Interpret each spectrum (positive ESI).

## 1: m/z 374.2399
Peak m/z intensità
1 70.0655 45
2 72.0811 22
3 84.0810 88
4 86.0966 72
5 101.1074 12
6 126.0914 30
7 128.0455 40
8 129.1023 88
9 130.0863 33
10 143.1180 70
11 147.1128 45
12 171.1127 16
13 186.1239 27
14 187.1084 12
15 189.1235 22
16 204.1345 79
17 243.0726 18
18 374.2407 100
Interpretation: C16H32N5O5+; most likely C16H31N5O5 as [M+H]+. No structure assigned. Estimated probability 0.96. tR 0.4 min.
Chance of each structure for C16H31N5O5 [M+H]+: CC(C)CC(NC(=O)CN)C(=O)NCC(=O)NC(CCCCN)C(=O)O (in silico), p=0.19; other, p=0.81
Assigned peaks: 70.0655 = C4H8N+; 72.0811 = C4H10N+; 84.0810 = C5H10N+; 86.0966 = C5H12N+; 101.1074 = C5H13N2+; 126.0914 = C7H12NO+; 128.0455 = C4H6N3O2+; 129.1023 = C6H13N2O+; 130.0863 = C6H12NO2+; 143.1180 = C7H15N2O+; 147.1128 = C6H15N2O2+; 171.1127 = C8H15N2O2+; 186.1239 = C8H16N3O2+; 187.1084 = C8H15N2O3+; 189.1235 = C8H17N2O3+; 204.1345 = C8H18N3O3+; 374.2407 = C16H32N5O5+ (precursor)

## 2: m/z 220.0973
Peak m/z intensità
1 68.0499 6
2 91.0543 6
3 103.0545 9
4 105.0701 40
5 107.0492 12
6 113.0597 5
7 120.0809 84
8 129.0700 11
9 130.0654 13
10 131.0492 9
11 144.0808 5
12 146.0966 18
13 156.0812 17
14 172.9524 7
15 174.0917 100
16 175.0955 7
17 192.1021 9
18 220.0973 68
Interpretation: The ion is C12H14NO3+. Estimated probability 1.00. tR 2.9 min.
Assigned peaks: 68.0499 = C4H6N+; 91.0543 = C7H7+; 103.0545 = C8H7+; 105.0701 = C8H9+; 107.0492 = C7H7O+; 113.0597 = C6H9O2+; 120.0809 = C8H10N+; 129.0700 = C10H9+ (loss of C2H5NO3); 130.0654 = C9H8N+ (loss of C3H6O3); 131.0492 = C9H7O+ (loss of C3H7NO2); 144.0808 = C10H10N+ (loss of C2H4O3); 146.0966 = C10H12N+ (loss of C2H2O3); 156.0812 = C11H10N+ (loss of CH2O2 + H2O); 174.0917 = C11H12NO+ (loss of CH2O2); 192.1021 = C11H14NO2+ (loss of CO); 220.0973 = C12H14NO3+ (precursor)

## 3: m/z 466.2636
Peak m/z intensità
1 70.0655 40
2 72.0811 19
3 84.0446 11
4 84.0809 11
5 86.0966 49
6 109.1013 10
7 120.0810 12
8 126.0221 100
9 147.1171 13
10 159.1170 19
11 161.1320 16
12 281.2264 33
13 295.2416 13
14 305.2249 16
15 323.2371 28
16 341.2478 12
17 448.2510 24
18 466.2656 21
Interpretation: The ion is C25H40NO5S+. Estimated probability 0.99. tR 3.4 min.
Assigned peaks: 70.0655 = C4H8N+; 72.0811 = C4H10N+; 84.0446 = C4H6NO+; 84.0809 = C5H10N+; 86.0966 = C5H12N+; 109.1013 = C8H13+; 120.0810 = C8H10N+; 126.0221 = C2H8NO3S+; 147.1171 = C11H15+; 159.1170 = C12H15+; 161.1320 = C12H17+; 281.2264 = C21H29+; 295.2416 = C22H31+; 305.2249 = C23H29+; 323.2371 = C23H31O+; 341.2478 = C23H33O2+; 448.2510 = C25H38NO4S+ (loss of H2O); 466.2656 = C25H40NO5S+ (precursor)

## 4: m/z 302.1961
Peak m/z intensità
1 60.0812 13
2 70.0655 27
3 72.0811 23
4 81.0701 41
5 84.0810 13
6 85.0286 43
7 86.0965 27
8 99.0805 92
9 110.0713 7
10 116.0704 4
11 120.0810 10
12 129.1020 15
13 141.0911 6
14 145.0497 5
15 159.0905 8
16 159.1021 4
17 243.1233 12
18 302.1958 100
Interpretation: Level 3: CAR 8:1;O | C15H27NO5 | [M+H]+. The places of the oxygens and of any double bond are not determined. tR 2.5 min.
Assigned peaks: 60.0812 = C3H10N+; 70.0655 = C4H8N+; 72.0811 = C4H10N+; 81.0701 = C6H9+; 84.0810 = C5H10N+; 85.0286 = C4H5O2+; 86.0965 = C5H12N+; 99.0805 = C6H11O+; 116.0704 = C5H10NO2+; 120.0810 = C8H10N+; 141.0911 = C8H13O2+; 145.0497 = C6H9O4+; 159.1021 = C8H15O3+; 243.1233 = C12H19O5+ (loss of C3H9N); 302.1958 = C15H28NO5+ (precursor)

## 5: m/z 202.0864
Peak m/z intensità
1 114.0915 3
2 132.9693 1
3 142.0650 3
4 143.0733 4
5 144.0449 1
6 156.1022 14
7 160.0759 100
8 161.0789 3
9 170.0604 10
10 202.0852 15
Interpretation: Ion formula probably C12H12NO2+. Estimated probability 0.65. tR 2.5 min.
Assigned peaks: 160.0759 = C10H10NO+ (loss of C2H2O); 170.0604 = C11H8NO+ (loss of CH4O); 202.0852 = C12H12NO2+ (precursor)

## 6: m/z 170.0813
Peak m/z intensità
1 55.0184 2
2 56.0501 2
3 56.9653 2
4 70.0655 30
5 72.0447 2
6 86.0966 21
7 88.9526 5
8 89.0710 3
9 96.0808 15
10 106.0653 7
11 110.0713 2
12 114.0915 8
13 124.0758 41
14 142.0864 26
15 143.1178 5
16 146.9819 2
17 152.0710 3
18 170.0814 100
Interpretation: The ion is C8H12NO3+. Estimated probability 0.97. tR 0.6 min.
Assigned peaks: 55.0184 = C3H3O+; 56.0501 = C3H6N+; 70.0655 = C4H8N+; 72.0447 = C3H6NO+ (loss of C5H6O2); 86.0966 = C5H12N+ (loss of C3O3); 96.0808 = C6H10N+ (loss of C2H2O3); 106.0653 = C7H8N+ (loss of CH2O2 + H2O); 114.0915 = C6H12NO+ (loss of C2O2); 124.0758 = C7H10NO+ (loss of CH2O2); 142.0864 = C7H12NO2+ (loss of CO); 152.0710 = C8H10NO2+ (loss of H2O); 170.0814 = C8H12NO3+ (precursor)

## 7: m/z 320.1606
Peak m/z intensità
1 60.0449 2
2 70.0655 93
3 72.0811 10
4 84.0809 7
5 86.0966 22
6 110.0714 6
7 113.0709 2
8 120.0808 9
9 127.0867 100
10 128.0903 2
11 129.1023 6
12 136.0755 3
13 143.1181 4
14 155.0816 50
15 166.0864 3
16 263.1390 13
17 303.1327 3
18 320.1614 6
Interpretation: The ion is C16H22N3O4+. Estimated probability 1.00. tR 2.2 min.
Assigned peaks: 70.0655 = C4H8N+; 72.0811 = C4H10N+; 84.0809 = C5H10N+; 86.0966 = C5H12N+; 110.0714 = C5H8N3+; 120.0808 = C8H10N+; 127.0867 = C6H11N2O+; 129.1023 = C6H13N2O+; 143.1181 = C7H15N2O+; 155.0816 = C7H11N2O2+; 263.1390 = C14H19N2O3+ (loss of C2H3NO); 320.1614 = C16H22N3O4+ (precursor)

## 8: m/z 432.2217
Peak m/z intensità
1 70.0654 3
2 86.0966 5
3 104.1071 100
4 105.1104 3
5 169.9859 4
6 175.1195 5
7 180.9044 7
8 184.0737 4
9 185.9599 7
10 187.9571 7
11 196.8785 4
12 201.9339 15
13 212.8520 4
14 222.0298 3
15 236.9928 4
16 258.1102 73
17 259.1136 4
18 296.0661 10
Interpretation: Not annotated. tR 0.3 min.

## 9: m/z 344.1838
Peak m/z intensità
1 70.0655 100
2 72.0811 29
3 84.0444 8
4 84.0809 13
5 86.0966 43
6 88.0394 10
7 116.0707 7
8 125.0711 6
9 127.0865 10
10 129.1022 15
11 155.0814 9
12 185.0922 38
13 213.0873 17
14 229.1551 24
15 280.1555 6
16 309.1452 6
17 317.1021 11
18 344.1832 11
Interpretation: C15H26N3O6+; most likely C15H25N3O6 as [M+H]+. No structure assigned. Estimated probability 0.94. tR 1.0 min.
Assigned peaks: 70.0655 = C4H8N+; 72.0811 = C4H10N+; 84.0444 = C4H6NO+; 84.0809 = C5H10N+; 86.0966 = C5H12N+; 88.0394 = C3H6NO2+; 116.0707 = C5H10NO2+; 125.0711 = C6H9N2O+; 127.0865 = C6H11N2O+; 129.1022 = C6H13N2O+; 155.0814 = C7H11N2O2+; 185.0922 = C8H13N2O3+; 213.0873 = C9H13N2O4+; 229.1551 = C11H21N2O3+; 309.1452 = C15H21N2O5+ (loss of H2O + NH3); 344.1832 = C15H26N3O6+ (precursor)

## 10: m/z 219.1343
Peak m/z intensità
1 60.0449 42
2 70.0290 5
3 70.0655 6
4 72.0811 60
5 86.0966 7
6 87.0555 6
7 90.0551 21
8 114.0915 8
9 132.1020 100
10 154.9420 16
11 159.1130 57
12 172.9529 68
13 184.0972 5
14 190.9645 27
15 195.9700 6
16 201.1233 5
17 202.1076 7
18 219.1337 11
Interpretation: C9H19N2O4+; most likely C9H18N2O4 as [M+H]+. No structure assigned. Estimated probability 0.95. tR 0.6 min.
Assigned peaks: 60.0449 = C2H6NO+; 70.0290 = C3H4NO+; 70.0655 = C4H8N+; 72.0811 = C4H10N+; 86.0966 = C5H12N+; 87.0555 = C3H7N2O+; 90.0551 = C3H8NO2+; 114.0915 = C6H12NO+; 132.1020 = C6H14NO2+ (loss of C3H5NO2); 159.1130 = C7H15N2O2+ (loss of C2H4O2); 184.0972 = C9H14NO3+ (loss of H2O + NH3); 201.1233 = C9H17N2O3+ (loss of H2O); 202.1076 = C9H16NO4+ (loss of NH3); 219.1337 = C9H19N2O4+ (precursor)

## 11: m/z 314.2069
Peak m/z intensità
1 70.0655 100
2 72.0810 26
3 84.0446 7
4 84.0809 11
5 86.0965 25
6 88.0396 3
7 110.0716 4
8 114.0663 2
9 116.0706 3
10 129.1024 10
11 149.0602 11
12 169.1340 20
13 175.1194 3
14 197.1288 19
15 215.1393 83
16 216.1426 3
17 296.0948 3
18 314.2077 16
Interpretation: C15H28N3O4+; most likely C15H27N3O4 as [M+H]+. No structure assigned. Estimated probability 0.97. tR 1.2 min.
Chance of each structure for C15H27N3O4 [M+H]+: Val-Pro-Val, CC(C)C(N)C(=O)N1CCCC1C(=O)NC(C(=O)O)C(C)C, p=0.22; Pro-Val-Val, CC(C)C(NC(=O)C(NC(=O)C1CCCN1)C(C)C)C(=O)O, p=0.08; Val-Val-Pro, CC(C)C(N)C(=O)NC(C(=O)N1CCCC1C(=O)O)C(C)C, p=0.06; other, p=0.64
Assigned peaks: 70.0655 = C4H8N+; 72.0810 = C4H10N+; 84.0446 = C4H6NO+; 84.0809 = C5H10N+; 86.0965 = C5H12N+; 129.1024 = C6H13N2O+; 149.0602 = C9H9O2+; 169.1340 = C9H17N2O+; 197.1288 = C10H17N2O2+; 215.1393 = C10H19N2O3+ (loss of C5H9NO); 314.2077 = C15H28N3O4+ (precursor)

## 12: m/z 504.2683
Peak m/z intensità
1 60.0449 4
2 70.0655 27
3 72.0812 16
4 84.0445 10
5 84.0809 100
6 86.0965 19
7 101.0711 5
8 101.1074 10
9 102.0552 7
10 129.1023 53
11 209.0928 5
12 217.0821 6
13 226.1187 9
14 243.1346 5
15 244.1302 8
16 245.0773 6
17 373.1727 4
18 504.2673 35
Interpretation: C21H38N5O9+; most likely C21H37N5O9 as [M+H]+. No structure assigned. Likely class: Polypeptides. Estimated probability 0.96. tR 0.6 min.
Chance of each structure for C21H37N5O9 [M+H]+: CC(C)CC(NC(=O)C(CCC(=O)O)NC(=O)C(CC(=O)O)NC(=O)C(N)CCCCN)C(=O)O, p=0.30; CCC(C)C(NC(=O)C(CCC(=O)O)NC(=O)C(CC(=O)O)NC(=O)C(N)CCCCN)C(=O)O (in silico), p=0.05; other, p=0.65
Assigned peaks: 60.0449 = C2H6NO+; 70.0655 = C4H8N+; 72.0812 = C4H10N+; 84.0445 = C4H6NO+; 84.0809 = C5H10N+; 86.0965 = C5H12N+; 101.0711 = C4H9N2O+; 101.1074 = C5H13N2+; 102.0552 = C4H8NO2+; 129.1023 = C6H13N2O+; 209.0928 = C10H13N2O3+; 217.0821 = C8H13N2O5+; 226.1187 = C10H16N3O3+; 243.1346 = C11H19N2O4+; 244.1302 = C10H18N3O4+; 245.0773 = C9H13N2O6+; 373.1727 = C15H25N4O7+; 504.2673 = C21H38N5O9+ (precursor)

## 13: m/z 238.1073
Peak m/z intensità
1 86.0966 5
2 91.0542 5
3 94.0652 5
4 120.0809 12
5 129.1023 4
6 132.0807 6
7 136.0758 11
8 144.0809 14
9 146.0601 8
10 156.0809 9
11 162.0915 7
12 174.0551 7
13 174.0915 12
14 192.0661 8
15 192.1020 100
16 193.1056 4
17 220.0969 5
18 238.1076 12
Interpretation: C12H16NO4+; most likely C12H15NO4 as [M+H]+. No structure assigned. Estimated probability 0.89. tR 0.5 min.
Chance of each structure for C12H15NO4 [M+H]+: O=CC(CO)NC(Cc1ccccc1)C(=O)O (in silico), p=0.12; other, p=0.88
Assigned peaks: 86.0966 = C5H12N+; 91.0542 = C7H7+; 94.0652 = C6H8N+; 120.0809 = C8H10N+; 132.0807 = C9H10N+; 136.0758 = C8H10NO+; 144.0809 = C10H10N+ (loss of C2H6O4); 146.0601 = C9H8NO+ (loss of C3H8O3); 156.0809 = C11H10N+ (loss of CH6O4); 162.0915 = C10H12NO+ (loss of C2H4O3); 174.0551 = C10H8NO2+ (loss of C2H8O2); 174.0915 = C11H12NO+ (loss of CH2O2 + H2O); 192.0661 = C10H10NO3+ (loss of C2H6O); 192.1020 = C11H14NO2+ (loss of CH2O2); 220.0969 = C12H14NO3+ (loss of H2O); 238.1076 = C12H16NO4+ (precursor)

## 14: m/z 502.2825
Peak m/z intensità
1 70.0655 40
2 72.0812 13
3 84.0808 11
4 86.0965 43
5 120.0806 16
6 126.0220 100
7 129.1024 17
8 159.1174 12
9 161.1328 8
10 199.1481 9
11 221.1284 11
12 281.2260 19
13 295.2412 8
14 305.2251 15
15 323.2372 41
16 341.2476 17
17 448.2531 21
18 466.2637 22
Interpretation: C25H44NO7S+; most likely C25H43NO7S as [M+H]+. No structure assigned. Likely class: Steroids and steroid derivatives. Estimated probability 0.94. tR 3.4 min.
Chance of each structure for C25H43NO7S [M+H]+: CC(CC(=O)NCCS(=O)(=O)O)C1CCC2C3C(O)C(O)C4CC(O)CCC4(C)C3CCC12C (in silico), p=0.13; CC(CC(=O)NCCS(=O)(=O)O)C1CCC2C3C(O)CC4CC(O)CCC4(C)C3CC(O)C12C, p=0.06; CC12CCC(O)CC1CC(O)C1C2CCC2(C)C(C(CO)CC(=O)NCCS(=O)(=O)O)CCC12 (in silico), p=0.03; other, p=0.78
Assigned peaks: 70.0655 = C4H8N+; 72.0812 = C4H10N+; 84.0808 = C5H10N+; 86.0965 = C5H12N+; 120.0806 = C8H10N+; 126.0220 = C2H8NO3S+; 159.1174 = C12H15+; 161.1328 = C12H17+; 199.1481 = C15H19+; 295.2412 = C22H31+; 305.2251 = C23H29+; 323.2372 = C23H31O+; 341.2476 = C23H33O2+; 448.2531 = C25H38NO4S+ (loss of 3 H2O); 466.2637 = C25H40NO5S+ (loss of 2 H2O)

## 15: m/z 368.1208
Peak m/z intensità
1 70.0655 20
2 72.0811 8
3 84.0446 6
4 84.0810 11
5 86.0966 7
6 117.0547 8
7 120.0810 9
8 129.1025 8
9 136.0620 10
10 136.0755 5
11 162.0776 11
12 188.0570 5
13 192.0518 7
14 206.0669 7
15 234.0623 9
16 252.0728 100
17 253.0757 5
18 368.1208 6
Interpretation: C14H18N5O7+; most likely C14H17N5O7 as [M+H]+. No structure assigned. Likely class: Purine nucleosides. Estimated probability 0.97. tR 0.7 min.
Chance of each structure for C14H17N5O7 [M+H]+: O=C(O)CC(Nc1ncnc2c1ncn2C1CC(O)C(CO)O1)C(=O)O (in silico), p=0.22; other, p=0.78
Assigned peaks: 70.0655 = C4H8N+; 72.0811 = C4H10N+; 84.0446 = C4H6NO+; 84.0810 = C5H10N+; 86.0966 = C5H12N+; 117.0547 = C5H9O3+; 120.0810 = C8H10N+; 129.1025 = C6H13N2O+; 136.0620 = C5H6N5+; 136.0755 = C8H10NO+; 162.0776 = C7H8N5+; 188.0570 = C8H6N5O+; 192.0518 = C7H6N5O2+; 206.0669 = C8H8N5O2+; 252.0728 = C9H10N5O4+; 368.1208 = C14H18N5O7+ (precursor)

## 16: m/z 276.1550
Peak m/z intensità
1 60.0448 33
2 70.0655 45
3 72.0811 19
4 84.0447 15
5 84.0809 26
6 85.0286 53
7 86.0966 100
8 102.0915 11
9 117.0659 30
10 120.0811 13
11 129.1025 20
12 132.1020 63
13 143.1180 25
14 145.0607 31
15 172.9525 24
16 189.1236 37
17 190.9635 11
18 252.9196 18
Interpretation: C11H22N3O5+; most likely C11H21N3O5 as [M+H]+. No structure assigned. Estimated probability 1.00. tR 0.7 min.
Chance of each structure for C11H21N3O5 [M+H]+: Ser-Gly-Ile, CCC(C)C(NC(=O)CNC(=O)C(N)CO)C(=O)O, p=0.08; Ser-Gly-Leu, CC(C)CC(NC(=O)CNC(=O)C(N)CO)C(=O)O, p=0.08; other, p=0.84
Assigned peaks: 60.0448 = C2H6NO+; 70.0655 = C4H8N+; 72.0811 = C4H10N+; 84.0447 = C4H6NO+; 84.0809 = C5H10N+; 85.0286 = C4H5O2+; 86.0966 = C5H12N+; 102.0915 = C5H12NO+; 117.0659 = C4H9N2O2+; 120.0811 = C8H10N+; 129.1025 = C6H13N2O+; 132.1020 = C6H14NO2+; 143.1180 = C7H15N2O+; 145.0607 = C5H9N2O3+; 189.1236 = C8H17N2O3+ (loss of C3H5NO2)

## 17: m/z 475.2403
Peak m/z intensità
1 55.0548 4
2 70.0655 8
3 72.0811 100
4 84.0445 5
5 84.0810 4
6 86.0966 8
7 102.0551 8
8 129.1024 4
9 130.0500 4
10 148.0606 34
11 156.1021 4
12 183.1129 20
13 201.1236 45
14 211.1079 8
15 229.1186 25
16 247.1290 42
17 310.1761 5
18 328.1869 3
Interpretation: C20H35N4O9+; most likely C20H34N4O9 as [M+H]+. No structure assigned. Likely class: Polypeptides. Estimated probability 1.00. tR 0.6 min.
Chance of each structure for C20H34N4O9 [M+H]+: CC(C)C(NC(=O)C(N)CCC(=O)O)C(=O)NC(C(=O)NC(CCC(=O)O)C(=O)O)C(C)C (in silico), p=0.20; other, p=0.80
Assigned peaks: 70.0655 = C4H8N+; 72.0811 = C4H10N+; 84.0445 = C4H6NO+; 84.0810 = C5H10N+; 86.0966 = C5H12N+; 102.0551 = C4H8NO2+; 130.0500 = C5H8NO3+; 148.0606 = C5H10NO4+; 183.1129 = C9H15N2O2+; 201.1236 = C9H17N2O3+; 211.1079 = C10H15N2O3+; 229.1186 = C10H17N2O4+; 247.1290 = C10H19N2O5+; 310.1761 = C15H24N3O4+

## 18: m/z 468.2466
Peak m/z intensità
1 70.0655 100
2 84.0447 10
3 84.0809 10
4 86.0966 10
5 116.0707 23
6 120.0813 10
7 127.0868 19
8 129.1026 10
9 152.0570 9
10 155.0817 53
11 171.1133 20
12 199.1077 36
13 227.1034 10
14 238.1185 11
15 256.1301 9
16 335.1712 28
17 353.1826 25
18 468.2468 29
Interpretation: C21H34N5O7+; most likely C21H33N5O7 as [M+H]+. No structure assigned. Estimated probability 0.97. tR 0.7 min.
Chance of each structure for C21H33N5O7 [M+H]+: CC(O)C(NC(=O)C1CCCN1C(=O)CNC(=O)C1CCCN1)C(=O)N1CCCC1C(=O)O (in silico), p=0.19; other, p=0.81
Assigned peaks: 70.0655 = C4H8N+; 84.0447 = C4H6NO+; 84.0809 = C5H10N+; 86.0966 = C5H12N+; 116.0707 = C5H10NO2+; 120.0813 = C8H10N+; 127.0868 = C6H11N2O+; 129.1026 = C6H13N2O+; 152.0570 = C5H6N5O+; 155.0817 = C7H11N2O2+; 171.1133 = C8H15N2O2+; 199.1077 = C9H15N2O3+; 227.1034 = C10H15N2O4+; 238.1185 = C11H16N3O3+; 256.1301 = C11H18N3O4+; 335.1712 = C16H23N4O4+; 353.1826 = C16H25N4O5+; 468.2468 = C21H34N5O7+ (precursor)

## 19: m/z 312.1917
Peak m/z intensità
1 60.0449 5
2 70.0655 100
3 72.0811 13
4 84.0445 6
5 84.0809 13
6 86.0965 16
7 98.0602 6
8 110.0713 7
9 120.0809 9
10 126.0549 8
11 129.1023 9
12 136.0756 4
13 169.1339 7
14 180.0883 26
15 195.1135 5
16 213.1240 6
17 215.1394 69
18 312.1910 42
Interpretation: Level 3: related to the [M+H]+ ion of prolylprolyllysine, NCCCCC(NC(=O)C1CCCN1C(=O)C1CCCN1)C(=O)O, with -CH3N (-29.0265 Da). Formula C15H25N3O4, [M+H]+. The formula is firmer than the structure. tR 0.6 min.
Assigned peaks: 70.0655 = C4H8N+; 72.0811 = C4H10N+; 84.0445 = C4H6NO+; 84.0809 = C5H10N+; 86.0965 = C5H12N+; 98.0602 = C5H8NO+; 110.0713 = C5H8N3+; 120.0809 = C8H10N+; 126.0549 = C6H8NO2+; 129.1023 = C6H13N2O+; 136.0756 = C8H10NO+; 195.1135 = C10H15N2O2+; 213.1240 = C10H17N2O3+ (loss of C5H9NO); 215.1394 = C10H19N2O3+ (loss of C5H7NO); 312.1910 = C15H26N3O4+ (precursor)

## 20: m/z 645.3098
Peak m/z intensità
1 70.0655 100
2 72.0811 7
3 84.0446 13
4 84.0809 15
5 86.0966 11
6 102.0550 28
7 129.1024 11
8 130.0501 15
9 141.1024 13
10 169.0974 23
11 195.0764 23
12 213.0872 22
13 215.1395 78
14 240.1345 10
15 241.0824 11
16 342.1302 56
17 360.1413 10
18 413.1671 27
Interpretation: C27H45N6O12+; most likely C27H44N6O12 as [M+H]+. No structure assigned. Estimated probability 0.90. tR 2.4 min.
Assigned peaks: 70.0655 = C4H8N+; 72.0811 = C4H10N+; 84.0446 = C4H6NO+; 84.0809 = C5H10N+; 86.0966 = C5H12N+; 102.0550 = C4H8NO2+; 129.1024 = C6H13N2O+; 130.0501 = C5H8NO3+; 141.1024 = C7H13N2O+; 169.0974 = C8H13N2O2+; 195.0764 = C9H11N2O3+; 213.0872 = C9H13N2O4+; 215.1395 = C10H19N2O3+; 240.1345 = C11H18N3O3+; 360.1413 = C14H22N3O8+

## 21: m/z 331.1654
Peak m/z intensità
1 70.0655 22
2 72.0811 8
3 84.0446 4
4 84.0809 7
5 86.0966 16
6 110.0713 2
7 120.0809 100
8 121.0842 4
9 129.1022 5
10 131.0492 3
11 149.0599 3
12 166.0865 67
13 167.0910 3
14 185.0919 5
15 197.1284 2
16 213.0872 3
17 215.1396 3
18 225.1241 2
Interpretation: Ion formula probably C18H23N2O4+. Estimated probability 0.68. tR 0.5 min.
Assigned peaks: 70.0655 = C4H8N+; 72.0811 = C4H10N+; 84.0446 = C4H6NO+; 84.0809 = C5H10N+; 86.0966 = C5H12N+; 120.0809 = C8H10N+; 129.1022 = C6H13N2O+; 166.0865 = C9H12NO2+; 185.0919 = C8H13N2O3+

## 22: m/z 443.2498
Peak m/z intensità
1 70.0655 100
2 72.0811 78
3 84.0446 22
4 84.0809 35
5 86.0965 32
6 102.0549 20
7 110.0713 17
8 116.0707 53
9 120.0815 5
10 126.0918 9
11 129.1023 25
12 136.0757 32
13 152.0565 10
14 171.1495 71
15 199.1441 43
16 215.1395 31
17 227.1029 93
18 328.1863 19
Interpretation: C20H35N4O7+; most likely C20H34N4O7 as [M+H]+. No structure assigned. Estimated probability 0.99. tR 1.3 min.
Chance of each structure for C20H34N4O7 [M+H]+: CC(C)C(N)C(=O)NC(C(=O)NC(CCC(=O)O)C(=O)N1CCCC1C(=O)O)C(C)C (in silico), p=0.18; other, p=0.82
Assigned peaks: 70.0655 = C4H8N+; 72.0811 = C4H10N+; 84.0446 = C4H6NO+; 84.0809 = C5H10N+; 86.0965 = C5H12N+; 102.0549 = C4H8NO2+; 110.0713 = C5H8N3+; 116.0707 = C5H10NO2+; 120.0815 = C8H10N+; 126.0918 = C7H12NO+; 129.1023 = C6H13N2O+; 136.0757 = C8H10NO+; 152.0565 = C4H10NO5+; 171.1495 = C9H19N2O+; 199.1441 = C10H19N2O2+; 215.1395 = C10H19N2O3+; 227.1029 = C10H15N2O4+; 328.1863 = C15H26N3O5+

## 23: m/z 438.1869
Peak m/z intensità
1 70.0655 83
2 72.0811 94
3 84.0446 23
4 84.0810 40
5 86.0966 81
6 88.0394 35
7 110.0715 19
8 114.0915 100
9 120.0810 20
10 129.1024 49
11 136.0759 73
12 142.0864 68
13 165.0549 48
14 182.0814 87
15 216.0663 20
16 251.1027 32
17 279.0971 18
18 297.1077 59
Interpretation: C20H28N3O8+; most likely C20H27N3O8 as [M+H]+. No structure assigned. Estimated probability 0.93. tR 2.7 min.
Chance of each structure for C20H27N3O8 [M+H]+: CC(=O)NC(C(=O)NC(CC(=O)O)C(=O)NC(Cc1ccc(O)cc1)C(=O)O)C(C)C (in silico), p=0.22; other, p=0.78
Assigned peaks: 70.0655 = C4H8N+; 72.0811 = C4H10N+; 84.0446 = C4H6NO+; 84.0810 = C5H10N+; 86.0966 = C5H12N+; 88.0394 = C3H6NO2+; 110.0715 = C5H8N3+; 114.0915 = C6H12NO+; 120.0810 = C8H10N+; 129.1024 = C6H13N2O+; 136.0759 = C8H10NO+; 142.0864 = C7H12NO2+; 165.0549 = C9H9O3+; 182.0814 = C9H12NO3+; 216.0663 = C12H10NO3+; 251.1027 = C12H15N2O4+; 279.0971 = C13H15N2O5+; 297.1077 = C13H17N2O6+

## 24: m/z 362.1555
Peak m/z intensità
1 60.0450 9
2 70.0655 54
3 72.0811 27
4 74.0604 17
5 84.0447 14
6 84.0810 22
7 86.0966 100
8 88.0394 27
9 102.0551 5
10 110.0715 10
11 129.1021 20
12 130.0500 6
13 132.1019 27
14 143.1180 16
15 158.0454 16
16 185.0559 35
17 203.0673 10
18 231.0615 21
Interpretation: C14H24N3O8+; most likely C14H23N3O8 as [M+H]+. No structure assigned. Estimated probability 0.97. tR 0.8 min.
Chance of each structure for C14H23N3O8 [M+H]+: Asp-Asp-Ile, CCC(C)C(NC(=O)C(CC(=O)O)NC(=O)C(N)CC(=O)O)C(=O)O, p=0.31; Asp-Asp-Leu, CC(C)CC(NC(=O)C(CC(=O)O)NC(=O)C(N)CC(=O)O)C(=O)O, p=0.12; other, p=0.57
Assigned peaks: 60.0450 = C2H6NO+; 70.0655 = C4H8N+; 72.0811 = C4H10N+; 74.0604 = C3H8NO+; 84.0447 = C4H6NO+; 84.0810 = C5H10N+; 86.0966 = C5H12N+; 88.0394 = C3H6NO2+; 102.0551 = C4H8NO2+; 110.0715 = C5H8N3+; 129.1021 = C6H13N2O+; 130.0500 = C5H8NO3+; 132.1019 = C6H14NO2+; 143.1180 = C7H15N2O+; 158.0454 = C6H8NO4+; 185.0559 = C7H9N2O4+; 203.0673 = C7H11N2O5+; 231.0615 = C8H11N2O6+

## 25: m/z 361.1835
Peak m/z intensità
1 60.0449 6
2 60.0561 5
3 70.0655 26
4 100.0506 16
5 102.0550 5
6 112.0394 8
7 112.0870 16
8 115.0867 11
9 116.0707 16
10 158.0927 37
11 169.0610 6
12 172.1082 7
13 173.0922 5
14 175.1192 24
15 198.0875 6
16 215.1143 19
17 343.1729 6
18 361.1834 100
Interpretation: C13H25N6O6+; most likely C13H24N6O6 as [M+H]+. No structure assigned. Estimated probability 0.93. tR 0.3 min.
Assigned peaks: 60.0449 = C2H6NO+; 70.0655 = C4H8N+; 100.0506 = C3H6N3O+; 112.0394 = C5H6NO2+; 112.0870 = C5H10N3+; 115.0867 = C5H11N2O+; 116.0707 = C5H10NO2+; 158.0927 = C6H12N3O2+; 169.0610 = C7H9N2O3+; 172.1082 = C7H14N3O2+; 173.0922 = C7H13N2O3+; 175.1192 = C6H15N4O2+; 198.0875 = C8H12N3O3+; 215.1143 = C8H15N4O3+; 343.1729 = C13H23N6O5+ (loss of H2O); 361.1834 = C13H25N6O6+ (precursor)

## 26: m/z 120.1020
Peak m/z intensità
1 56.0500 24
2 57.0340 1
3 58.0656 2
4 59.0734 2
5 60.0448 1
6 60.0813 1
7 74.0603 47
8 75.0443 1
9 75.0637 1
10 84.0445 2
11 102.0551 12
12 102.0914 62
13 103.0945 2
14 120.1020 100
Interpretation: The ion is C5H14NO2+. Estimated probability 0.99. tR 0.2 min.
Assigned peaks: 56.0500 = C3H6N+ (loss of C2H8O2); 74.0603 = C3H8NO+ (loss of C2H6O); 102.0914 = C5H12NO+ (loss of H2O); 120.1020 = C5H14NO2+ (precursor)

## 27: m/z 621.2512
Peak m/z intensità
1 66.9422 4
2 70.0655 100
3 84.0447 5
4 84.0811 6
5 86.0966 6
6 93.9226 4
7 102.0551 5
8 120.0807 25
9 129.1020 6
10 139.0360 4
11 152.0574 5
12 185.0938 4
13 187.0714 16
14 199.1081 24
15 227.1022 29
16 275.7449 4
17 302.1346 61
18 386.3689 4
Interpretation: C27H37N6O11+; most likely C27H36N6O11 as [M+H]+. No structure assigned. Estimated probability 0.96. tR 1.9 min.
Chance of each structure for C27H36N6O11 [M+H]+: NC(Cc1ccccc1)C(=O)NCC(=O)NC(CC(=O)O)C(=O)N1CCCC1C(=O)NC(CCC(=O)O)C(=O)NCC(=O)O (in silico), p=0.12; other, p=0.88
Assigned peaks: 70.0655 = C4H8N+; 84.0447 = C4H6NO+; 84.0811 = C5H10N+; 86.0966 = C5H12N+; 102.0551 = C4H8NO2+; 120.0807 = C8H10N+; 129.1020 = C6H13N2O+; 152.0574 = C5H6N5O+; 187.0714 = C7H11N2O4+; 199.1081 = C9H15N2O3+; 227.1022 = C10H15N2O4+; 302.1346 = C12H20N3O6+

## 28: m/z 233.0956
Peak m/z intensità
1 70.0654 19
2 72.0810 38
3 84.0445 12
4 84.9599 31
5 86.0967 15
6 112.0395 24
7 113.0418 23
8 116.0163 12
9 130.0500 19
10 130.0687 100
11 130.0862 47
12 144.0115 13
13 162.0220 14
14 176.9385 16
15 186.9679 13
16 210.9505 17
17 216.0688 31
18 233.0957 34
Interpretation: C9H17N2O3S+; most likely C9H16N2O3S as [M+H]+. No structure assigned. Estimated probability 0.96. tR 1.2 min.
Chance of each structure for C9H16N2O3S [M+H]+: CCCC1NC(C(=O)NCC(=O)O)CS1 (in silico), p=0.12; CC(C)C1NC(C(=O)NCC(=O)O)CS1 (in silico), p=0.05; other, p=0.83
Assigned peaks: 70.0654 = C4H8N+; 72.0810 = C4H10N+; 84.0445 = C4H6NO+; 86.0967 = C5H12N+; 112.0395 = C5H6NO2+; 113.0418 = C6H9S+; 116.0163 = C4H6NOS+; 130.0500 = C5H8NO3+; 130.0687 = C6H12NS+; 130.0862 = C6H12NO2+; 144.0115 = C5H6NO2S+ (loss of C4H11NO); 162.0220 = C5H8NO3S+ (loss of C4H9N); 216.0688 = C9H14NO3S+ (loss of NH3); 233.0957 = C9H17N2O3S+ (precursor)

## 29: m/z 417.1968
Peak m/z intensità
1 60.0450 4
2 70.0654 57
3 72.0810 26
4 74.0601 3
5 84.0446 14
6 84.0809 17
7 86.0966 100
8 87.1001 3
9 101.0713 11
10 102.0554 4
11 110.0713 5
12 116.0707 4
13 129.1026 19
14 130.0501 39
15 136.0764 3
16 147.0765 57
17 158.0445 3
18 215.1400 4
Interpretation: C17H29N4O8+; most likely C17H28N4O8 as [M+H]+. No structure assigned. Estimated probability 0.96. tR 1.1 min.
Assigned peaks: 70.0654 = C4H8N+; 72.0810 = C4H10N+; 84.0446 = C4H6NO+; 84.0809 = C5H10N+; 86.0966 = C5H12N+; 101.0713 = C4H9N2O+; 102.0554 = C4H8NO2+; 110.0713 = C5H8N3+; 116.0707 = C5H10NO2+; 129.1026 = C6H13N2O+; 130.0501 = C5H8NO3+; 147.0765 = C5H11N2O3+
